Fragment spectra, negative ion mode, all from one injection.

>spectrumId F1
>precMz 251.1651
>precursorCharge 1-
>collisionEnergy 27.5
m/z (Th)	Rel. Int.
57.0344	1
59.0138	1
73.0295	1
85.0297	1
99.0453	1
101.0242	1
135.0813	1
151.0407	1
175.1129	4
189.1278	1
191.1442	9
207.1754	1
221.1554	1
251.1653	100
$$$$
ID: Composition C15H23O3-; not identified further. (p = 1.00).
Fragment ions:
57.0344: C3H5O-
59.0138: C2H3O2-
73.0295: C3H5O2-
85.0297: C4H5O2-
99.0453: C5H7O2-
101.0242: C4H5O3-
135.0813: C9H11O-
151.0407: C8H7O3-
175.1129: C12H15O- loss of C3H8O2
191.1442: C13H19O- loss of C2H4O2
207.1754: C14H23O- loss of CO2
221.1554: C14H21O2- loss of CH2O
251.1653: precursor

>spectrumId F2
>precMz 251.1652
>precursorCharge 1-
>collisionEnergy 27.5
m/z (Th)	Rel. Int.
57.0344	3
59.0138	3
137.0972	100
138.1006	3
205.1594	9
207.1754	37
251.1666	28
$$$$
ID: Composition C15H23O3-; not identified further. Class: Prenol lipids. (p = 1.00).
Fragment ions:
137.0972: C9H13O-
207.1754: C14H23O- loss of CO2
251.1666: precursor

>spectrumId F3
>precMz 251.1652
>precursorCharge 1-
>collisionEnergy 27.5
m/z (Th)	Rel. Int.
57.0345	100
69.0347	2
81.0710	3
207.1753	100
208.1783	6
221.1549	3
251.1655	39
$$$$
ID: Composition C15H23O3-; not identified further. (p = 1.00).
Fragment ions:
57.0345: C3H5O-
207.1753: C14H23O- loss of CO2
251.1655: precursor

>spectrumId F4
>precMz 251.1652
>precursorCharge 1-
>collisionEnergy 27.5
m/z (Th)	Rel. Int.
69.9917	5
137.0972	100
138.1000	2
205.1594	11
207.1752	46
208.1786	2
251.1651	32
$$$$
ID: Composition C15H23O3-; not identified further. (p = 1.00).
Fragment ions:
137.0972: C9H13O-
205.1594: C14H21O- loss of CH2O2
207.1752: C14H23O- loss of CO2
251.1651: precursor

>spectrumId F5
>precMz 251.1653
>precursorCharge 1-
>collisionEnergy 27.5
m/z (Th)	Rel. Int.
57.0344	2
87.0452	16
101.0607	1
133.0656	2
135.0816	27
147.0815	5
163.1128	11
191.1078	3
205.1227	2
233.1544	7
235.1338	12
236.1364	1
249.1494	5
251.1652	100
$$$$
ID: Composition C15H23O3-; not identified further. (p = 1.00).
Fragment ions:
57.0344: C3H5O-
87.0452: C4H7O2-
133.0656: C9H9O-
135.0816: C9H11O-
147.0815: C10H11O-
163.1128: C11H15O- loss of C4H8O2
191.1078: C12H15O2- loss of C3H8O
235.1338: C14H19O3- loss of CH4
251.1652: precursor

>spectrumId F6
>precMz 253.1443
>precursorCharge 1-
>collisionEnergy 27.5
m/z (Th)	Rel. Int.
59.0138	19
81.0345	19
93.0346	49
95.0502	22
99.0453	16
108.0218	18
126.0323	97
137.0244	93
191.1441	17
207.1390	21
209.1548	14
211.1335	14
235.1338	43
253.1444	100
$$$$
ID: Composition C14H21O4-; not identified further. (p = 1.00).
Fragment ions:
59.0138: C2H3O2-
81.0345: C5H5O-
93.0346: C6H5O-
95.0502: C6H7O-
99.0453: C5H7O2-
108.0218: C6H4O2-•
126.0323: C6H6O3-•
137.0244: C7H5O3-
191.1441: C13H19O- loss of CH2O3
207.1390: C13H19O2- loss of CH2O2
209.1548: C13H21O2- loss of CO2
235.1338: C14H19O3- loss of H2O
253.1444: precursor

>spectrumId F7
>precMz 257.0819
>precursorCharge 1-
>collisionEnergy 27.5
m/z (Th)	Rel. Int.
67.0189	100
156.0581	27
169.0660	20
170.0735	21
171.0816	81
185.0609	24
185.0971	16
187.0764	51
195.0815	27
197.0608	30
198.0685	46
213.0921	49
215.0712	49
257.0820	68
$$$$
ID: Composition C15H13O4-; not identified further. (p = 1.00).
Fragment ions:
67.0189: C4H3O-
156.0581: C11H8O-•
169.0660: C12H9O- loss of C3H4O3
170.0735: C12H10O-•
171.0816: C12H11O- loss of C3H2O3
185.0609: C12H9O2- loss of C3H4O2
185.0971: C13H13O- loss of C2O3
187.0764: C12H11O2- loss of C3H2O2
195.0815: C14H11O- loss of CH2O3
197.0608: C13H9O2- loss of C2H4O2
198.0685: C13H10O2-•
213.0921: C14H13O2- loss of CO2
215.0712: C13H11O3- loss of C2H2O
257.0820: precursor

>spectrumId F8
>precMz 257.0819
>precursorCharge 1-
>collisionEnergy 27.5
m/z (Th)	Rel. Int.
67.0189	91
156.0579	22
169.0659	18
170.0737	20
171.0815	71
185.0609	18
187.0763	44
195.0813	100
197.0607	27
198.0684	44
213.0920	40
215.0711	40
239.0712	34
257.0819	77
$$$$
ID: Composition C15H13O4-; not identified further. (p = 1.00).
Fragment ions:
67.0189: C4H3O-
156.0579: C11H8O-•
169.0659: C12H9O- loss of C3H4O3
170.0737: C12H10O-•
171.0815: C12H11O- loss of C3H2O3
185.0609: C12H9O2- loss of C3H4O2
187.0763: C12H11O2- loss of C3H2O2
195.0813: C14H11O- loss of CH2O3
197.0607: C13H9O2- loss of C2H4O2
198.0684: C13H10O2-•
213.0920: C14H13O2- loss of CO2
215.0711: C13H11O3- loss of C2H2O
239.0712: C15H11O3- loss of H2O
257.0819: precursor

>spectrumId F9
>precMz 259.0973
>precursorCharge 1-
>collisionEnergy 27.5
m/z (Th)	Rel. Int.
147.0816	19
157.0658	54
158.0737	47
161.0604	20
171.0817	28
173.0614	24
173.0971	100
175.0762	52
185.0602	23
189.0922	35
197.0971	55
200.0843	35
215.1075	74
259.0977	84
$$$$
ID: Composition C15H15O4-; not identified further. (p = 1.00).
Fragment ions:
147.0816: C10H11O-
157.0658: C11H9O-
158.0737: C11H10O-•
161.0604: C10H9O2- loss of C5H6O2
171.0817: C12H11O- loss of C3H4O3
173.0614: C11H9O2- loss of C4H6O2
173.0971: C12H13O- loss of C3H2O3
175.0762: C11H11O2- loss of C4H4O2
189.0922: C12H13O2- loss of C3H2O2
197.0971: C14H13O- loss of CH2O3
200.0843: C13H12O2-•
215.1075: C14H15O2- loss of CO2
259.0977: precursor

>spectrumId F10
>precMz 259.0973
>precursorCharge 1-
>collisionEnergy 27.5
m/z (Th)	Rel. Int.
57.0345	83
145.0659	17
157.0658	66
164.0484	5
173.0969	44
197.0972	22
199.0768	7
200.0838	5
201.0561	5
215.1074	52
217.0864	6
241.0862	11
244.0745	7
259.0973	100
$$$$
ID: Composition C15H15O4-; not identified further. (p = 1.00).
Fragment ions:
57.0345: C3H5O-
145.0659: C10H9O-
157.0658: C11H9O-
173.0969: C12H13O- loss of C3H2O3
197.0972: C14H13O- loss of CH2O3
199.0768: C13H11O2- loss of C2H4O2
201.0561: C12H9O3- loss of C3H6O
215.1074: C14H15O2- loss of CO2
259.0973: precursor

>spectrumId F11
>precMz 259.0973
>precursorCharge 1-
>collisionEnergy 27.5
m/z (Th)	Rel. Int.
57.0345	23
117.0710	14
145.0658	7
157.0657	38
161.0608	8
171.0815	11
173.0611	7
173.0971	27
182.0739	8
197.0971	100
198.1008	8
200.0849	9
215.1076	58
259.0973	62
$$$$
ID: Composition C15H15O4-; not identified further. (p = 1.00).
Fragment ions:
57.0345: C3H5O-
117.0710: C9H9-
145.0658: C10H9O-
157.0657: C11H9O-
161.0608: C10H9O2- loss of C5H6O2
171.0815: C12H11O- loss of C3H4O3
173.0611: C11H9O2- loss of C4H6O2
173.0971: C12H13O- loss of C3H2O3
197.0971: C14H13O- loss of CH2O3
215.1076: C14H15O2- loss of CO2
259.0973: precursor

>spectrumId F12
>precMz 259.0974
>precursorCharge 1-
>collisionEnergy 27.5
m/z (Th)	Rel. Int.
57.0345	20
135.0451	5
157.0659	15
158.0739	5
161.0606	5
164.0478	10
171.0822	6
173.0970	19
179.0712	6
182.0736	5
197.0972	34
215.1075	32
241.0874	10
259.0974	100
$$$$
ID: Composition C15H15O4-; not identified further. (p = 1.00).
Fragment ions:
57.0345: C3H5O-
135.0451: C8H7O2-
157.0659: C11H9O-
158.0739: C11H10O-•
161.0606: C10H9O2- loss of C5H6O2
164.0478: C9H8O3-•
171.0822: C12H11O- loss of C3H4O3
173.0970: C12H13O- loss of C3H2O3
179.0712: C10H11O3- loss of C5H4O
182.0736: C13H10O-•
197.0972: C14H13O- loss of CH2O3
215.1075: C14H15O2- loss of CO2
241.0874: C15H13O3- loss of H2O
259.0974: precursor

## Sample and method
Source given for the study: Helianthus annuus
Instrument: Q Exactive
Data set: Reference metabolome of Helianthus annuus, several tissues, redundant spectra removed
